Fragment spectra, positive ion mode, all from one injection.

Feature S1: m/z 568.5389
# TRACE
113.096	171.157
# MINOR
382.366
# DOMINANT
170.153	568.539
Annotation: Ion formula probably C34H70N3O3+. This ion alone may not settle the call. RT = 8.5 min.
Peak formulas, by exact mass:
- 113.096: C7H13O+
- 170.153: C10H20NO+
- 382.366: C24H48NO2+
- 568.539: precursor

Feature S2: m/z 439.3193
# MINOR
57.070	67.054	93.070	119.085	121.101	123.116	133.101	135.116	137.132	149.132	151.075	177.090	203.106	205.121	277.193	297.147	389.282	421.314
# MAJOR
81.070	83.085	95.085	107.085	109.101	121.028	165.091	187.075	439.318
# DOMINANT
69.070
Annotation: The ion is C29H43O3+. RT = 8.4 min.
Peak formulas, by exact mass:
- 57.070: C4H9+
- 67.054: C5H7+
- 69.070: C5H9+
- 81.070: C6H9+
- 83.085: C6H11+
- 93.070: C7H9+
- 95.085: C7H11+
- 107.085: C8H11+
- 109.101: C8H13+
- 119.085: C9H11+
- 121.028: C7H5O2+
- 123.116: C9H15+
- 133.101: C10H13+
- 135.116: C10H15+
- 137.132: C10H17+
- 149.132: C11H17+
- 151.075: C9H11O2+
- 165.091: C10H13O2+
- 177.090: C11H13O2+
- 187.075: C12H11O2+
- 203.106: C13H15O2+
- 205.121: C13H17O2+
- 297.147: C19H21O3+
- 389.282: C28H37O+
- 439.318: precursor

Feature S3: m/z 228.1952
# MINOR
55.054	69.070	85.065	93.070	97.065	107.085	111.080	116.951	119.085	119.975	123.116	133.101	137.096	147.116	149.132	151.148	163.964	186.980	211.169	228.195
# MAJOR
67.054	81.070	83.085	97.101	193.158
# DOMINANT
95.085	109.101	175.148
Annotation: The ion is C13H26NO2+. Likely class: Fatty Acyls. RT = 8.5 min.
Peak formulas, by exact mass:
- 55.054: C4H7+
- 67.054: C5H7+
- 69.070: C5H9+
- 81.070: C6H9+
- 83.085: C6H11+
- 85.065: C5H9O+
- 93.070: C7H9+
- 95.085: C7H11+
- 97.065: C6H9O+
- 97.101: C7H13+
- 107.085: C8H11+
- 109.101: C8H13+
- 111.080: C7H11O+
- 119.085: C9H11+
- 123.116: C9H15+
- 133.101: C10H13+
- 147.116: C11H15+
- 149.132: C11H17+
- 151.148: C11H19+
- 175.148: C13H19+
- 193.158: C13H21O+
- 211.169: C13H23O2+
- 228.195: precursor

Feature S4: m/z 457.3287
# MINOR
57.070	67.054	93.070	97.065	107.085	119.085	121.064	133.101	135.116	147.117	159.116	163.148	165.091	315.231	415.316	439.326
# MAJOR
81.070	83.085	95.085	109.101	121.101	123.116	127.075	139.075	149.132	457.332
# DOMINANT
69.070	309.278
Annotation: The ion is C29H45O4+. RT = 8.5 min.
Peak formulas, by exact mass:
- 57.070: C4H9+
- 67.054: C5H7+
- 69.070: C5H9+
- 81.070: C6H9+
- 83.085: C6H11+
- 93.070: C7H9+
- 95.085: C7H11+
- 97.065: C6H9O+
- 107.085: C8H11+
- 109.101: C8H13+
- 119.085: C9H11+
- 121.064: C8H9O+
- 123.116: C9H15+
- 127.075: C7H11O2+
- 133.101: C10H13+
- 135.116: C10H15+
- 139.075: C8H11O2+
- 147.117: C11H15+
- 149.132: C11H17+
- 159.116: C12H15+
- 163.148: C12H19+
- 165.091: C10H13O2+
- 309.278: C20H37O2+
- 315.231: C21H31O2+
- 457.332: precursor

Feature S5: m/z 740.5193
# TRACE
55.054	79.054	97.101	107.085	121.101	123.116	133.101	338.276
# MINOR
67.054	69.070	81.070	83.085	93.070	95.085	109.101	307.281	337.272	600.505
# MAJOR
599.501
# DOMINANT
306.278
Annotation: phosphatidylethanolamine; PE 36:4; C41H74NO8P; [M+H]+. RT = 8.5 min.
Peak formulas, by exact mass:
- 67.054: C5H7+
- 69.070: C5H9+
- 81.070: C6H9+
- 83.085: C6H11+
- 93.070: C7H9+
- 95.085: C7H11+
- 109.101: C8H13+
- 123.116: C9H15+
- 306.278: C20H36NO+
- 337.272: C21H37O3+
- 599.501: C39H67O4+

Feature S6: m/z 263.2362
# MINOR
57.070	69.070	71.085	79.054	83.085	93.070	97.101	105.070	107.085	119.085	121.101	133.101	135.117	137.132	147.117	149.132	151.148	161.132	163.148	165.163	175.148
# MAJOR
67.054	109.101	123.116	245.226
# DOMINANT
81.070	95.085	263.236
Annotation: The ion is C18H31O+. Likely class: Fatty Acyls. Possibly formed in the source. RT = 8.4 min.
Peak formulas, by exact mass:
- 57.070: C4H9+
- 67.054: C5H7+
- 69.070: C5H9+
- 71.085: C5H11+
- 79.054: C6H7+
- 81.070: C6H9+
- 83.085: C6H11+
- 93.070: C7H9+
- 95.085: C7H11+
- 97.101: C7H13+
- 105.070: C8H9+
- 107.085: C8H11+
- 109.101: C8H13+
- 119.085: C9H11+
- 123.116: C9H15+
- 133.101: C10H13+
- 135.117: C10H15+
- 137.132: C10H17+
- 147.117: C11H15+
- 149.132: C11H17+
- 151.148: C11H19+
- 161.132: C12H17+
- 163.148: C12H19+
- 165.163: C12H21+
- 175.148: C13H19+
- 245.226: C18H29+
- 263.236: precursor

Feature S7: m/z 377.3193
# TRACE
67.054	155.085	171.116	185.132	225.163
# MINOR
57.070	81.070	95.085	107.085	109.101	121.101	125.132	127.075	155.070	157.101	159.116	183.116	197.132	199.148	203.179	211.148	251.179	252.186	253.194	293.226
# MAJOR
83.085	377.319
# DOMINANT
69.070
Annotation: The ion is C28H41+. Likely class: Steroids and steroid derivatives. RT = 8.5 min.
Peak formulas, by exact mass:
- 57.070: C4H9+
- 67.054: C5H7+
- 69.070: C5H9+
- 81.070: C6H9+
- 83.085: C6H11+
- 95.085: C7H11+
- 107.085: C8H11+
- 109.101: C8H13+
- 125.132: C9H17+
- 155.085: C12H11+
- 157.101: C12H13+
- 159.116: C12H15+
- 171.116: C13H15+
- 183.116: C14H15+
- 185.132: C14H17+
- 197.132: C15H17+
- 199.148: C15H19+
- 203.179: C15H23+
- 211.148: C16H19+
- 225.163: C17H21+
- 251.179: C19H23+
- 252.186: C19H24+•
- 253.194: C19H25+
- 293.226: C22H29+
- 377.319: precursor

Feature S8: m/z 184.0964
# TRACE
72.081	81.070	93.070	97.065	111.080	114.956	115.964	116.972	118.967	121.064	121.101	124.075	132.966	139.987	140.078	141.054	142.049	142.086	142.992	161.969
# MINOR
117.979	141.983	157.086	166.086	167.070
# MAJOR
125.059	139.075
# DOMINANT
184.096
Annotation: The ion is C9H14NO3+. RT = 8.4 min.
Peak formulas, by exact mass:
- 72.081: C4H10N+
- 81.070: C6H9+
- 93.070: C7H9+
- 97.065: C6H9O+
- 111.080: C7H11O+
- 121.064: C8H9O+
- 124.075: C7H10NO+
- 125.059: C7H9O2+
- 139.075: C8H11O2+
- 141.054: C7H9O3+
- 142.049: C6H8NO3+
- 142.086: C7H12NO2+
- 157.086: C8H13O3+
- 166.086: C9H12NO2+
- 167.070: C9H11O3+
- 184.096: precursor
Chance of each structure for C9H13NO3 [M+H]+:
- 3-Aipta, CC(=O)C1=C(O)C(C(C)C)NC1=O: 10%
- something else: 90%

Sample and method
Source: Alternaria
Instrument: Q Exactive
Time: 3 weeks
Extract: ethyl acetate
Material: fungal culture extract
Method: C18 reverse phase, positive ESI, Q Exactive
Title: Chemical and Genetic Fungal Diversity
Tags: LCMS, ALTERNARIA
MassIVE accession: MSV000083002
